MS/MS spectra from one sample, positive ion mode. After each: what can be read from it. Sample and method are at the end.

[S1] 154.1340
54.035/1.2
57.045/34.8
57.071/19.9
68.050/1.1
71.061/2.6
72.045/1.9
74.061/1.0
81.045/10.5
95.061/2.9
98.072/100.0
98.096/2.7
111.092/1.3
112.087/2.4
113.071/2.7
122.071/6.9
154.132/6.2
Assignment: C8H16N3+; most likely C8H15N3 as [M+H]+. No structure assigned. (p = 0.95). It comes off at 11.4 min.
Peak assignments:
  57.045: C2H5N2+ loss of C6H11N
  57.071: C4H9+ loss of C4H7N3
  81.045: C4H5N2+ loss of C4H11N
  98.072: C4H8N3+ loss of C4H8

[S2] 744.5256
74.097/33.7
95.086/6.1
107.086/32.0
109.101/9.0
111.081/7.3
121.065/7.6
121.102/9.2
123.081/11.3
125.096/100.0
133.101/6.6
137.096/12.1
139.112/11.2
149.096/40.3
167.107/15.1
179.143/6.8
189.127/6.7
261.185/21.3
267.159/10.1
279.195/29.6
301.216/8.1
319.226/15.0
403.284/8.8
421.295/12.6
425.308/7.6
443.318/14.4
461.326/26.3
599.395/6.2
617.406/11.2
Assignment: Ion formula C40H74NO11+; adduct and structure open. (p = 0.99). It comes off at 11.5 min.
Peak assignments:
  95.086: C7H11+
  107.086: C8H11+
  109.101: C8H13+
  111.081: C7H11O+
  121.065: C8H9O+
  121.102: C9H13+
  123.081: C8H11O+
  125.096: C8H13O+
  133.101: C10H13+
  137.096: C9H13O+
  139.112: C9H15O+
  149.096: C10H13O+
  167.107: C10H15O2+
  179.143: C12H19O+
  189.127: C13H17O+
  261.185: C17H25O2+
  267.159: C15H23O4+
  279.195: C17H27O3+
  301.216: C20H29O2+
  319.226: C20H31O3+
  403.284: C25H39O4+
  421.295: C25H41O5+

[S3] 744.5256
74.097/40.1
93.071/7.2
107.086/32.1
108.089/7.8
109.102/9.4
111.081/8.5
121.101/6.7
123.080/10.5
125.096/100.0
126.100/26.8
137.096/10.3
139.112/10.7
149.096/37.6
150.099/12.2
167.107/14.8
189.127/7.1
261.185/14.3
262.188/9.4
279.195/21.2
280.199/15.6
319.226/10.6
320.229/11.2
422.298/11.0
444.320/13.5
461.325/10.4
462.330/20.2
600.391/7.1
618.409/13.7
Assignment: Ion formula C40H74NO11+; adduct and structure open. (p = 0.99). It comes off at 11.5 min.
Peak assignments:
  93.071: C7H9+
  107.086: C8H11+
  109.102: C8H13+
  111.081: C7H11O+
  121.101: C9H13+
  123.080: C8H11O+
  125.096: C8H13O+
  137.096: C9H13O+
  139.112: C9H15O+
  149.096: C10H13O+
  167.107: C10H15O2+
  189.127: C13H17O+
  261.185: C17H25O2+
  279.195: C17H27O3+

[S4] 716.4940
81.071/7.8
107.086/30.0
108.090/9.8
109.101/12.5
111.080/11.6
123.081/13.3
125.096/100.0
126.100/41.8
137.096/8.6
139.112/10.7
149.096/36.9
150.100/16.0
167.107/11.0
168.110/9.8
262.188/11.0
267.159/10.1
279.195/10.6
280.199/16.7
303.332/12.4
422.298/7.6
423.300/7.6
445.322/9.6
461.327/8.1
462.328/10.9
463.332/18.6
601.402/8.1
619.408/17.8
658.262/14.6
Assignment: C38H70NO11+; most likely C38H66O11 as [M+NH4]+. No structure assigned. (p = 0.94). It comes off at 11.5 min.
Peak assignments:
  81.071: C6H9+
  107.086: C8H11+
  109.101: C8H13+
  111.080: C7H11O+
  123.081: C8H11O+
  125.096: C8H13O+
  137.096: C9H13O+
  139.112: C9H15O+
  149.096: C10H13O+
  167.107: C10H15O2+
  267.159: C15H23O4+
  279.195: C17H27O3+
  619.408: C32H59O11+ loss of C6H11N

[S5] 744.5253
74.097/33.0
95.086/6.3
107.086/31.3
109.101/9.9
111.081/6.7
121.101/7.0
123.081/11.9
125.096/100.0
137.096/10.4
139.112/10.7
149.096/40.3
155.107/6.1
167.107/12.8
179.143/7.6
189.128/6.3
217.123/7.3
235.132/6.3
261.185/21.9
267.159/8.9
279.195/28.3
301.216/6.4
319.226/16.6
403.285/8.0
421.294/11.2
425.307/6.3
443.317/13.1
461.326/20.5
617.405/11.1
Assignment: Ion formula C40H74NO11+; adduct and structure open. (p = 0.99). It comes off at 11.5 min.
Peak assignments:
  95.086: C7H11+
  107.086: C8H11+
  109.101: C8H13+
  111.081: C7H11O+
  121.101: C9H13+
  123.081: C8H11O+
  125.096: C8H13O+
  137.096: C9H13O+
  139.112: C9H15O+
  149.096: C10H13O+
  155.107: C9H15O2+
  167.107: C10H15O2+
  179.143: C12H19O+
  189.128: C13H17O+
  217.123: C14H17O2+
  261.185: C17H25O2+
  267.159: C15H23O4+
  279.195: C17H27O3+
  301.216: C20H29O2+
  319.226: C20H31O3+
  403.285: C25H39O4+

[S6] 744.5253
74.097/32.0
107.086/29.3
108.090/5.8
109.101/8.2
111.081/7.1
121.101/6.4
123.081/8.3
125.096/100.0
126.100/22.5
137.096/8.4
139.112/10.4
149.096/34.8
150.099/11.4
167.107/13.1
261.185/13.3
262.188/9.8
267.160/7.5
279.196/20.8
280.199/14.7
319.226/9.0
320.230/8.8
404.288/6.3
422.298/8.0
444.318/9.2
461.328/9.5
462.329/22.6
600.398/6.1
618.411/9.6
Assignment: Ion formula C40H74NO11+; adduct and structure open. (p = 0.99). It comes off at 11.6 min.
Peak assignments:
  107.086: C8H11+
  109.101: C8H13+
  111.081: C7H11O+
  121.101: C9H13+
  123.081: C8H11O+
  125.096: C8H13O+
  137.096: C9H13O+
  139.112: C9H15O+
  149.096: C10H13O+
  167.107: C10H15O2+
  261.185: C17H25O2+
  267.160: C15H23O4+
  279.196: C17H27O3+

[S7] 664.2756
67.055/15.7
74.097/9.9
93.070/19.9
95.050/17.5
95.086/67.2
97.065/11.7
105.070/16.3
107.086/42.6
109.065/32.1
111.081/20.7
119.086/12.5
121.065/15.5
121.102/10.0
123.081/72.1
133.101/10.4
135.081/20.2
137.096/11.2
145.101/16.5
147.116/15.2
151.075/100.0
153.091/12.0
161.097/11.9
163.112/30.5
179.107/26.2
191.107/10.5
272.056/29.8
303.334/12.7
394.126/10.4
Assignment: Ion formula C36H42NO11+; adduct and structure open. (p = 0.93). It comes off at 11.6 min.
Peak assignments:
  67.055: C5H7+
  74.097: C4H12N+
  93.070: C7H9+
  95.050: C6H7O+
  95.086: C7H11+
  97.065: C6H9O+
  105.070: C8H9+
  107.086: C8H11+
  109.065: C7H9O+
  111.081: C7H11O+
  119.086: C9H11+
  121.065: C8H9O+
  121.102: C9H13+
  123.081: C8H11O+
  133.101: C10H13+
  135.081: C9H11O+
  137.096: C9H13O+
  145.101: C11H13+
  147.116: C11H15+
  151.075: C9H11O2+
  153.091: C9H13O2+
  161.097: C11H13O+
  163.112: C11H15O+
  179.107: C11H15O2+
  191.107: C12H15O2+
  272.056: C14H10NO5+
  394.126: C19H22O9+•

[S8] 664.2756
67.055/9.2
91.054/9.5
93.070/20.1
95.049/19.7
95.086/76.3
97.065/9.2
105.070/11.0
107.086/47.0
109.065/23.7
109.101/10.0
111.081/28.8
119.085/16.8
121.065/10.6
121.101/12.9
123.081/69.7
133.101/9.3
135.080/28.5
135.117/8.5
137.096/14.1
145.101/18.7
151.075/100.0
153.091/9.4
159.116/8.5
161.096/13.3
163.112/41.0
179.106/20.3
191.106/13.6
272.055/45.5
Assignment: Ion formula C36H42NO11+; adduct and structure open. (p = 0.93). It comes off at 11.7 min.
Peak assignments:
  67.055: C5H7+
  91.054: C7H7+
  93.070: C7H9+
  95.049: C6H7O+
  95.086: C7H11+
  97.065: C6H9O+
  105.070: C8H9+
  107.086: C8H11+
  109.065: C7H9O+
  109.101: C8H13+
  111.081: C7H11O+
  119.085: C9H11+
  121.065: C8H9O+
  121.101: C9H13+
  123.081: C8H11O+
  133.101: C10H13+
  135.080: C9H11O+
  135.117: C10H15+
  137.096: C9H13O+
  145.101: C11H13+
  151.075: C9H11O2+
  153.091: C9H13O2+
  159.116: C12H15+
  161.096: C11H13O+
  163.112: C11H15O+
  179.106: C11H15O2+
  191.106: C12H15O2+

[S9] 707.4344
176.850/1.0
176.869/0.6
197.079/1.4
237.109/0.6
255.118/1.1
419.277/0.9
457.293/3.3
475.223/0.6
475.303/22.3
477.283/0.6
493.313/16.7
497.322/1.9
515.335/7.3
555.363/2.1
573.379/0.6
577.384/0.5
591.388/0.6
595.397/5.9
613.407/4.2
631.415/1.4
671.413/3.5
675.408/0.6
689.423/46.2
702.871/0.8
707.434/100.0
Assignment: C37H64NaO11+; most likely C37H64O11 as [M+Na]+. No structure assigned. Class: Fatty Acyls. (p = 1.00). It comes off at 11.7 min.
Peak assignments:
  457.293: C26H42NaO5+
  475.303: C26H44NaO6+
  493.313: C26H46NaO7+
  515.335: C29H48NaO6+
  613.407: C35H58NaO7+ loss of C2H6O4
  689.423: C37H62NaO10+ loss of H2O
  707.434: C37H64NaO11+ (precursor)
Chance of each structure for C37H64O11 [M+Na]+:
  CCC1(C2CCC(CC)(C3OC(C4OC(O)(CO)C(C)CC4C)CC3C)O2)CCC2(CC(O)C(C)C(C(C)C(OC)C(C)C(=O)O)O2)O1 0.13
  CCC(C(=O)O)C(OC)C(C)C1OC2(CCC(C)(C3CCC(CC)(C4OC(C5OC(O)(CO)C(C)CC5C)CC4C)O3)O2)CC(O)C1C 0.08
  CCC1(C2OC(C3OC(O)(CO)C(C)CC3C)CC2C)CCC(C2(C)CCC3(CC(OC)C(C)C(C(C)C(OC)C(C)C(=O)O)O3)O2)O1 0.04
  none of these 0.75

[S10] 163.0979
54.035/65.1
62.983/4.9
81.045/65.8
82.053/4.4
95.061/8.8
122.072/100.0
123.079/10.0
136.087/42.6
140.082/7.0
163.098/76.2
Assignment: Ion formula C8H11N4+; adduct and structure open. (p = 1.00). It comes off at 11.8 min.
Peak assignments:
  54.035: C3H4N+
  81.045: C4H5N2+ loss of C4H6N2
  95.061: C5H7N2+ loss of C3H4N2
  122.072: C6H8N3+ loss of C2H3N
  136.087: C7H10N3+ loss of HCN
  163.098: C8H11N4+ (precursor)

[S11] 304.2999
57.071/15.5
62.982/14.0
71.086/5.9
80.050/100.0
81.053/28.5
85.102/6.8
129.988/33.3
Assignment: [M]+ of C21H38N: Cetylpyridinium, CCCCCCCCCCCCCCCC[n+]1ccccc1, or an isomer much like it. Class: Pyridines and derivatives. (p = 0.92). It comes off at 11.8 min.
Peak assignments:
  57.071: C4H9+
  71.086: C5H11+
  80.050: C5H6N+
  85.102: C6H13+
Chance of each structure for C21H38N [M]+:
  Cetylpyridinium, CCCCCCCCCCCCCCCC[n+]1ccccc1 0.92
  none of these 0.08

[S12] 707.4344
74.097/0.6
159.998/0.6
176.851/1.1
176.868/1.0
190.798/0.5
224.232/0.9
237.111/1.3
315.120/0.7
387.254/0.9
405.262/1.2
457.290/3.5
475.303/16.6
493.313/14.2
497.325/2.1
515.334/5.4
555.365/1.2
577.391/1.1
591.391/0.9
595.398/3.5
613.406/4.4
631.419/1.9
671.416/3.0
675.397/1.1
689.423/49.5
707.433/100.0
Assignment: C37H64NaO11+; most likely C37H64O11 as [M+Na]+. No structure assigned. Class: Fatty Acyls. (p = 1.00). It comes off at 12.0 min.
Peak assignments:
  475.303: C26H44NaO6+
  493.313: C26H46NaO7+
  497.325: C29H46NaO5+
  515.334: C29H48NaO6+
  689.423: C37H62NaO10+ loss of H2O
  707.433: C37H64NaO11+ (precursor)
Chance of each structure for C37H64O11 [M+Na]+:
  CCC1(C2CCC(CC)(C3OC(C4OC(O)(CO)C(C)CC4C)CC3C)O2)CCC2(CC(O)C(C)C(C(C)C(OC)C(C)C(=O)O)O2)O1 0.13
  CCC(C(=O)O)C(OC)C(C)C1OC2(CCC(C)(C3CCC(CC)(C4OC(C5OC(O)(CO)C(C)CC5C)CC4C)O3)O2)CC(O)C1C 0.08
  CCC1(C2OC(C3OC(O)(CO)C(C)CC3C)CC2C)CCC(C2(C)CCC3(CC(OC)C(C)C(C(C)C(OC)C(C)C(=O)O)O3)O2)O1 0.04
  none of these 0.75

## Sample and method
Mass spectrometer: Q Exactive HF
Preparation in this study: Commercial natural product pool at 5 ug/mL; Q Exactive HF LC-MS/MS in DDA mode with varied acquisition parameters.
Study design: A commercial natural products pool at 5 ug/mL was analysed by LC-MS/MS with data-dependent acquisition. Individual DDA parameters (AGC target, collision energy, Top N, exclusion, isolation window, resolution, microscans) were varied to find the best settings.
This injection: material: commercial natural products pool; dose: 5 ug/mL; method: DDA, isotope exclusion off
Study: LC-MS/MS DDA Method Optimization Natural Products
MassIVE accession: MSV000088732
